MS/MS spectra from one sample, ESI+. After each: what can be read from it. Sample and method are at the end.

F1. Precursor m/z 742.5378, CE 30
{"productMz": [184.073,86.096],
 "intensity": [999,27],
 "ann": ["C5H15NO4P+",""]}
What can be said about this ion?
Ion C41H77NO8P+, likely [M+H]+ of C41H76NO8P; structure open. Class: Glycerophospholipids. Retention time: 8.6 min.

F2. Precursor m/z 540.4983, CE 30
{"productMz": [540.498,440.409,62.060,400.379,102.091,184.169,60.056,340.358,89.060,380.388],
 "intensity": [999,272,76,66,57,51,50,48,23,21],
 "ann": ["C33H66NO4+ (precursor)","C27H54NO3+","C2H8NO+","C24H50NO3+","C5H12NO+","C11H22NO+","","C22H46NO+","","C25H50NO+"]}
Best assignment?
Tentative composition C33H66NO4+. Retention time: 5.3 min.

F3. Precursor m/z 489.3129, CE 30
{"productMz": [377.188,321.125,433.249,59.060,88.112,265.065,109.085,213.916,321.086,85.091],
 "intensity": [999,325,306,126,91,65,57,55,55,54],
 "ann": ["C21H30O4P+","C17H22O4P+","C25H38O4P+ loss of C4H8","","","","","","",""]}
What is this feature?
Ion C29H46O4P+, likely [M+H]+ of C29H45O4P; structure open. Class: Organic phosphoric acids and derivatives. Retention time: 6.0 min.
Candidates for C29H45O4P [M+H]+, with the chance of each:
bis(2,4-ditert-butylphenyl) methyl phosphate, COP(=O)(Oc1ccc(C(C)(C)C)cc1C(C)(C)C)Oc1ccc(C(C)(C)C)cc1C(C)(C)C: 0.30
Cc1cc(C(C)(C)C)c(OP(=O)(O)Oc2ccc(C(C)(C)C)cc2C(C)(C)C)c(C(C)(C)C)c1 (in silico): 0.08
other: 0.62

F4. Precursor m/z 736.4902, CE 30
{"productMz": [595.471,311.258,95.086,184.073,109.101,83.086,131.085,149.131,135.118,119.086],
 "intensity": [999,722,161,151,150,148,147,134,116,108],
 "ann": ["C39H63O4+","C19H35O3+","C7H11+","C5H15NO4P+","C8H13+","C6H11+","C10H11+","C11H17+","C10H15+","C9H11+"]}
What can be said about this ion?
Ion formula C41H71NO8P+; adduct and structure open. Class: Glycerophospholipids. Retention time: 8.1 min.

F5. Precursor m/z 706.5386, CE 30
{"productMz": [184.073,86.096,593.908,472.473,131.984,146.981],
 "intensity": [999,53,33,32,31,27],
 "ann": ["C5H15NO4P+","C5H12N+","","","",""]}
Annotation?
Lipid PC 30:0 (C38H76NO8P, [M+H]+); chains and positions are not fixed. Retention time: 10.1 min.

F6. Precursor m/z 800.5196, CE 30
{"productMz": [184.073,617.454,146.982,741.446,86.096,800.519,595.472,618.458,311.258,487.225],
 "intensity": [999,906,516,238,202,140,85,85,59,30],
 "ann": ["","","C2H5NaO4P+","C41H67NaO8P+ loss of C3H9N","C5H12N+","C44H76NNaO8P+ (precursor)","C39H63O4+","","C19H35O3+",""]}
Which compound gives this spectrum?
Ion formula C44H76NNaO8P+; adduct and structure open. Class: Glycerophospholipids. Retention time: 7.6 min.

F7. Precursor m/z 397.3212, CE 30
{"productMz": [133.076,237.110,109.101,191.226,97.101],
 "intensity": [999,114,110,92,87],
 "ann": ["C8H9N2+","","C8H13+","","C7H13+"]}
Best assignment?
Ion formula C26H41N2O+; adduct and structure open. Retention time: 7.5 min.

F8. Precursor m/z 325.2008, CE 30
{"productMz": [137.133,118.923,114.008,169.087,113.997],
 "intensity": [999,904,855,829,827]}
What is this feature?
Not annotated. Retention time: 7.1 min.

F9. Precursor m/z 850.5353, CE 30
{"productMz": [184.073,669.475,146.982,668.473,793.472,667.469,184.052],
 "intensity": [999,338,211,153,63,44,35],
 "ann": ["","","C2H5NaO4P+","","","",""]}
Best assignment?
Ion formula C48H78NNaO8P+; adduct and structure open. Class: Glycerophospholipids. Another ion of the same compound would help confirm this. Retention time: 7.6 min.

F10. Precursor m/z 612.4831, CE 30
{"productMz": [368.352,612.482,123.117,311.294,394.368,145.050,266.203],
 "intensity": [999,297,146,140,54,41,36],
 "ann": ["C23H46NO2+","C35H66NO7+ (precursor)","C9H15+","C20H39O2+","C25H48NO2+","C6H9O4+",""]}
What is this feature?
Formula only (level 4): ion C35H66NO7+; adduct uncertain. Retention time: 9.4 min.

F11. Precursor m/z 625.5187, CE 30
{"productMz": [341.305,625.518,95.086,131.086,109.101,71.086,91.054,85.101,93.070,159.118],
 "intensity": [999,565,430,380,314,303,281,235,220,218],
 "ann": ["C21H41O3+","C41H69O4+ (precursor)","C7H11+","C10H11+","C8H13+","C5H11+","C7H7+","C6H13+","C7H9+",""]}
Annotation?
Tentative composition C41H69O4+. Retention time: 9.2 min.

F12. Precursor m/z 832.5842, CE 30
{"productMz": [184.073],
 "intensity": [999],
 "ann": ["C5H15NO4P+"]}
Annotation?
Ion C48H83NO8P+, likely [M+H]+ of C48H82NO8P; structure open. Class: Glycerophospholipids. Retention time: 9.9 min.

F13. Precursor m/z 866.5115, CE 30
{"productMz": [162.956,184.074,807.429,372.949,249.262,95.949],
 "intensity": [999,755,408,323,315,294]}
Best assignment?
Unassigned. Retention time: 7.7 min.

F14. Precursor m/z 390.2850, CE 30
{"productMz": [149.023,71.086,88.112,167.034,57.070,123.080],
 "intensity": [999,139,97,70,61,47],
 "ann": ["C8H5O3+","C5H11+","C5H14N+","C8H7O4+","C4H9+","C8H11O+"]}
Annotation?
Ion formula C20H40NO6+; adduct and structure open. Another ion of the same compound would help confirm this. Retention time: 8.7 min.

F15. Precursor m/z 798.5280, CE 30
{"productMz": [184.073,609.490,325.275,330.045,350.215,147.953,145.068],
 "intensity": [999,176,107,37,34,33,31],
 "ann": ["C5H15NO4P+","","","","","",""]}
Identity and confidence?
Ion formula C43H77NO10P+; adduct and structure open. Retention time: 7.3 min.

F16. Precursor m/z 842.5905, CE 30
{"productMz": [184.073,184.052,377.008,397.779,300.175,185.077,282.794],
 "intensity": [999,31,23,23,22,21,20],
 "ann": ["C5H15NO4P+","","","","","",""]}
Annotation?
Ion formula C46H85NO10P+; adduct and structure open. Retention time: 6.4 min.

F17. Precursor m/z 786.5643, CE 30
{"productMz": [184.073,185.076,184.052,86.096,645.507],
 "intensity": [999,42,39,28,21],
 "ann": ["C5H15NO4P+","","","",""]}
Identity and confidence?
Tentative composition C43H81NO9P+. Retention time: 5.9 min.

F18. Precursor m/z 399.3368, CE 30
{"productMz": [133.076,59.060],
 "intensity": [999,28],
 "ann": ["C8H9N2+",""]}
What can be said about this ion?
Ion formula C26H43N2O+; adduct and structure open. Retention time: 9.8 min.

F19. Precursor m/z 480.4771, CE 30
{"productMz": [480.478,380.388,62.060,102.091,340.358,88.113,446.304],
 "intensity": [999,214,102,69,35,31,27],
 "ann": ["C31H62NO2+ (precursor)","C25H50NO+","C2H8NO+","C5H12NO+","C22H46NO+","C5H14N+",""]}
What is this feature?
Tentative composition C31H62NO2+. Retention time: 8.4 min.

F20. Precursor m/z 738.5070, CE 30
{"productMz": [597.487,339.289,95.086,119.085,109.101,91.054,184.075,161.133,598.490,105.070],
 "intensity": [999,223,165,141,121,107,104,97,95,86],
 "ann": ["C39H65O4+","C21H39O3+","C7H11+","C9H11+","C8H13+","C7H7+","C12H10NO+","C12H17+","","C8H9+"]}
What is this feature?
Ion formula C41H73NO8P+; adduct and structure open. Class: Glycerophospholipids. Retention time: 9.3 min.

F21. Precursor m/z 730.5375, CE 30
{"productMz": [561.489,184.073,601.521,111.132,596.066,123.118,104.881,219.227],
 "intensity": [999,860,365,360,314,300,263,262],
 "ann": ["","C5H15NO4P+","","","","","",""]}
Identity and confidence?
phosphatidylcholine; PC 32:2; C40H76NO8P; [M+H]+. Retention time: 10.1 min.

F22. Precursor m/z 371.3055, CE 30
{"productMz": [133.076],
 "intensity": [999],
 "ann": ["C8H9N2+"]}
Annotation?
Ion C24H39N2O+, likely [M+H]+ of C24H38N2O; structure open. Retention time: 7.4 min.

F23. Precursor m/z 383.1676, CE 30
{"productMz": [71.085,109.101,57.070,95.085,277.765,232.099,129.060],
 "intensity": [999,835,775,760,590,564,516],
 "ann": ["C5H11+","C8H13+","C4H9+","C7H11+","","",""]}
Best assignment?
Ion formula C17H28NaO8+; adduct and structure open. Another ion of the same compound would help confirm this. Retention time: 6.3 min.

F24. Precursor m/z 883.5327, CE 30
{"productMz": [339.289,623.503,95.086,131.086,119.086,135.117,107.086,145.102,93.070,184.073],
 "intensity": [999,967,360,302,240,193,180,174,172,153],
 "ann": ["C21H39O3+","C41H67O4+","C7H11+","C10H11+","C9H11+","C10H15+","C8H11+","C11H13+","C7H9+","C9H12O4+•"]}
Identity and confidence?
Ion C47H80O13P+, likely [M+H]+ of C47H79O13P; structure open. Class: Glycerophospholipids. Retention time: 7.4 min.

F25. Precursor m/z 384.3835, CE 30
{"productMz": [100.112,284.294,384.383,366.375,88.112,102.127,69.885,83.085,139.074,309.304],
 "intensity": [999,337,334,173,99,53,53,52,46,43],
 "ann": ["C6H14N+","C18H38NO+","C24H50NO2+ (precursor)","","C5H14N+","C6H16N+","","C6H11+","",""]}
Identity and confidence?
Ion C24H50NO2+, likely [M+H]+ of C24H49NO2; structure open. Class: Fatty Acyls. Retention time: 6.9 min.

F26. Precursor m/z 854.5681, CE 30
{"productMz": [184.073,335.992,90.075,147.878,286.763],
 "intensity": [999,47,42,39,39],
 "ann": ["C5H15NO4P+","","","",""]}
Best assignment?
[M+H]+ of PC 42:10, C50H80NO8P (rule-based lipid annotation). Sum composition; the individual chains are not resolved. Retention time: 7.9 min.

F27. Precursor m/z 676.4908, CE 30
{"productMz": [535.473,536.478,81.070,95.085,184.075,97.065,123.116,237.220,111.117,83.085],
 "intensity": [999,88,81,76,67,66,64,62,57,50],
 "ann": ["C34H63O4+","","C6H9+","C7H11+","C12H10NO+","C6H9O+","C9H15+","C16H29O+","C8H15+","C6H11+"]}
Best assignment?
Ion formula C36H71NO8P+; adduct and structure open. Class: Glycerophospholipids. Retention time: 9.9 min.

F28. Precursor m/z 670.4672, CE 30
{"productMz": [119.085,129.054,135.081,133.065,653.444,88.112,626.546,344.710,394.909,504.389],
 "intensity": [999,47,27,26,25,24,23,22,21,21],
 "ann": ["C9H11+","C6H9O3+","","","","","","","",""]}
What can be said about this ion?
Tentative composition C40H64NO7+. Retention time: 7.7 min.

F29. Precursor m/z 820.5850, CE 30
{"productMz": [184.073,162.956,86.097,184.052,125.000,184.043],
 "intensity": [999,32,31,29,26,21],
 "ann": ["C5H15NO4P+","","","","",""]}
Best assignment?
Ion formula C47H83NO8P+; adduct and structure open. Class: Glycerophospholipids. Retention time: 9.8 min.

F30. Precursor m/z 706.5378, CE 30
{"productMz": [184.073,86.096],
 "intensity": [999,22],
 "ann": ["C5H15NO4P+",""]}
What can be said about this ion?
Lipid PC 30:0 (C38H76NO8P, [M+H]+); chains and positions are not fixed. Retention time: 9.7 min.

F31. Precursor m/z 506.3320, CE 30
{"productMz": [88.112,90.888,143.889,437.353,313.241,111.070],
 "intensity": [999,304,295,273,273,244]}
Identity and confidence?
Not annotated. Retention time: 10.0 min.

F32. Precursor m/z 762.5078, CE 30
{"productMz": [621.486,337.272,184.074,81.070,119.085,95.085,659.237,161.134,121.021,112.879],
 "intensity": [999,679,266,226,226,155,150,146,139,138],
 "ann": ["C41H65O4+","C21H37O3+","C5H15NO4P+","C6H9+","C9H11+","C7H11+","","","",""]}
What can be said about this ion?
Ion formula C43H73NO8P+; adduct and structure open. Retention time: 8.9 min.

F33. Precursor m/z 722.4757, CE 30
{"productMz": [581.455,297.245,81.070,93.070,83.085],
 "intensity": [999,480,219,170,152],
 "ann": ["C38H61O4+","C21H31N+•","C6H9+","C7H9+","C6H11+"]}
What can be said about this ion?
phosphatidylethanolamine; PE 35:6; C40H68NO8P; [M+H]+. Sum composition; the individual chains are not resolved. Retention time: 7.6 min.

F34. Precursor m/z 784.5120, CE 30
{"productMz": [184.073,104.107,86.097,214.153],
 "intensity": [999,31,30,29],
 "ann": ["C5H15NO4P+","","",""]}
Identity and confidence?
Ion formula C42H75NO10P+; adduct and structure open. Retention time: 5.3 min.

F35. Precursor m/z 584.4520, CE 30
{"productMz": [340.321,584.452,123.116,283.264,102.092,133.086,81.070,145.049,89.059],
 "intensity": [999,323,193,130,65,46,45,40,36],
 "ann": ["C21H42NO2+","C33H62NO7+ (precursor)","C9H15+","","C5H12NO+","","C6H9+","",""]}
What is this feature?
Ion formula C33H62NO7+; adduct and structure open. Class: Fatty Acyls. Retention time: 7.3 min.

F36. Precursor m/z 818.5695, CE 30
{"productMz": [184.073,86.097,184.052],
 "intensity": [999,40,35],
 "ann": ["C5H15NO4P+","",""]}
Annotation?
Ion formula C47H81NO8P+; adduct and structure open. Class: Glycerophospholipids. Retention time: 8.4 min.

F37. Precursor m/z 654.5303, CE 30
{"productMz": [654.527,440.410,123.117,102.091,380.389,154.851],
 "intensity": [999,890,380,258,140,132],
 "ann": ["C38H72NO7+ (precursor)","C27H54NO3+","C9H15+","C5H12NO+","C25H50NO+",""]}
Identity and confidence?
Level 4: C38H71NO7 | [M+H]+. Retention time: 9.1 min.

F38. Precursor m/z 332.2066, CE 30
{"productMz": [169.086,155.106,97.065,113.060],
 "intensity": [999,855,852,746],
 "ann": ["C9H13O3+","C9H15O2+","C6H9O+","C6H9O2+"]}
Identity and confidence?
Ion formula C16H30NO6+; adduct and structure open. Retention time: 9.6 min.

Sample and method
Source: Caenorhabditis elegans
Acquired on: Thermo Orbitrap ID-X Tribrid
Material: whole worms (day 1 adults)
Method: positive mode lipidomics, C18
Time: day 1 adult
Medium: NGM plates with OP50, 51 mM NaCl
Genotype: osm-8(dr170) mutant
Run details: sample source: C.Elegans tissue
Project: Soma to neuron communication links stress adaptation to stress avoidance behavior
